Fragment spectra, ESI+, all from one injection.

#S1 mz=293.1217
75.0428; 23 [C3H7O2+]
83.0491; 13 [C5H7O+]
85.0276; 100 [C4H5O2+]
95.0475; 8
111.0410; 17
113.0555; 11
129.0533; 69 [C6H9O3+]
147.0636; 55 [C6H11O4+]
148.0647; 13
153.0546; 36
154.0548; 11
171.0676; 13
183.0638; 18 [C9H11O4+]
194.0882; 7
201.0704; 32
213.0733; 16 [C10H13O5+ (loss of C2H8O3)]
217.0707; 7
239.0900; 39 [C12H15O5+ (loss of 3 H2O)]
257.1041; 19
269.0957; 8
275.1194; 30
293.1250; 29
Interpretation: Composition C12H21O8+; not identified further. Elutes at 245 s.

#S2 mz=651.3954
85.0273; 10 [C4H5O2+]
111.0430; 9 [C6H7O2+]
129.0535; 14 [C6H9O3+]
135.1157; 22 [C10H15+]
147.0639; 17 [C6H11O4+]
153.0543; 5 [C8H9O3+]
153.1261; 80 [C10H17O+]
154.1298; 7
171.0636; 6 [C8H11O4+]
171.1368; 100 [C10H19O2+]
172.1404; 11
189.1472; 39 [C10H21O3+]
190.1516; 4
201.0748; 4
239.0899; 17 [C12H15O5+]
257.1006; 11 [C12H17O6+]
275.1109; 15 [C12H19O7+]
293.1219; 61 [C12H21O8+]
294.1252; 8
341.2676; 14 [C20H37O4+]
359.2783; 46 [C20H39O5+]
360.2842; 10
Interpretation: Ion C32H59O13+, likely [M+H]+ of C32H58O13; structure open. Likely class: Fatty Acyls. Elutes at 357 s.
Structure candidates for C32H58O13 [M+H]+, most likely first: Rha-Rha-C10-C10, CCCCCCCC(CC(=O)O)OC(=O)CC(CCCCCCC)OC1OC(C)C(O)C(O)C1OC1OC(C)C(O)C(O)C1O: 0.49 | CCCCCCCC(CC(=O)O)OC(=O)CC(CCCCCCC)OC1OC(C)C(O)C(OC2OC(C)C(O)C(O)C2O)C1O: 0.08 | not listed: 0.43

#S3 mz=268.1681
98.9829; 1
145.0520; 1
154.0663; 1
158.0590; 1 [C10H8NO+]
159.0657; 6
160.0718; 2
167.0713; 1
172.0752; 3 [C11H10NO+ (loss of C7H12)]
173.0801; 1
183.0670; 7 [C12H9NO+•]
184.0747; 6 [C12H10NO+ (loss of C6H12)]
185.0808; 1
196.0745; 6 [C13H10NO+ (loss of C5H12)]
197.0822; 2 [C13H11NO+•]
198.0888; 3
199.0920; 1
210.0899; 17 [C14H12NO+ (loss of C4H10)]
211.0973; 7 [C14H13NO+•]
212.1025; 1
224.1085; 1
225.1155; 1
268.1683; 100 [C18H22NO+ precursor]
Interpretation: Level 4: C18H21NO | [M+H]+. Elutes at 311 s.

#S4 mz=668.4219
85.0277; 33 [C4H5O2+]
97.0647; 10 [C6H9O+]
111.0430; 11 [C6H7O2+]
113.0577; 9
129.0530; 28 [C6H9O3+]
135.1146; 15
147.0635; 43 [C6H11O4+]
153.1261; 53 [C10H17O+]
154.1290; 12
171.1368; 77 [C10H19O2+]
172.1427; 13
189.1485; 33
239.0900; 13 [C12H15O5+]
257.1010; 20 [C12H17O6+]
275.1075; 15
293.1241; 39 [C15H19NO5+•]
294.1262; 10
315.1053; 25 [C14H19O8+]
341.2652; 23 [C20H37O4+]
359.2794; 100 [C23H37NO2+•]
360.2830; 13
381.2573; 21
Interpretation: Composition C32H62NO13+; not identified further. Elutes at 359 s.

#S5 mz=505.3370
97.0644; 3 [C6H9O+]
111.1161; 4 [C8H15+]
135.1155; 27 [C10H15+]
136.1189; 3
153.1261; 83 [C10H17O+]
154.1297; 9
171.1367; 100 [C10H19O2+]
172.1400; 13
189.1470; 39 [C10H21O3+]
190.1487; 4
341.2688; 10
359.2786; 20 [C20H39O5+]
360.2801; 4
Interpretation: Putatively Rha-C10-C10 (C26H48O9, [M+H]+): CCCCCCCC(CC(=O)O)OC(=O)CC(CCCCCCC)OC1OC(C)C(O)C(O)C1O Stereochemistry is not determined. Elutes at 381 s.

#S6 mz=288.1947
144.0427; 1 [C9H6NO+]
158.0582; 1 [C10H8NO+]
159.0665; 13 [C10H9NO+•]
160.0734; 1
162.0543; 4 [C9H8NO2+]
172.0737; 4 [C11H10NO+]
173.0785; 1
175.0615; 1
186.0912; 5
187.0945; 1
200.1043; 1
214.1231; 1
270.1830; 1 [C18H24NO+ (loss of H2O)]
288.1944; 100 [C18H26NO2+ precursor]
Interpretation: Composition C18H26NO2+; not identified further. Elutes at 322 s.

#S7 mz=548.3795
85.0276; 21 [C4H5O2+]
95.0859; 11 [C7H11+]
129.0517; 11
133.0977; 11
135.1158; 34 [C10H15+]
137.1296; 37
147.1111; 10
153.1259; 61 [C10H17O+]
161.1302; 49
164.0903; 17 [C6H14NO4+]
171.1359; 77 [C10H19O2+]
179.1420; 72 [C12H19O+]
189.1473; 100 [C10H21O3+]
197.1515; 83 [C12H21O2+]
198.1485; 12 [C11H20NO2+]
215.1654; 18 [C15H21N+•]
231.2100; 26 [C17H27+]
385.2945; 56 [C25H39NO2+•]
386.2913; 12
407.2662; 12
471.2969; 13
545.3773; 11
Interpretation: Composition C28H54NO9+; not identified further. Elutes at 400 s.

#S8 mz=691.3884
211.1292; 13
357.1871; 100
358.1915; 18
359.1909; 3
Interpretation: No confident match or formula. Elutes at 244 s.

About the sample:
Source: Homo sapiens
Instrument: maXis
Study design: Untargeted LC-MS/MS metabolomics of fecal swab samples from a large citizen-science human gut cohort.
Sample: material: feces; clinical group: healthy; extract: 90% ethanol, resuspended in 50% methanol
Dataset: AmericanGut3K dataset
Repository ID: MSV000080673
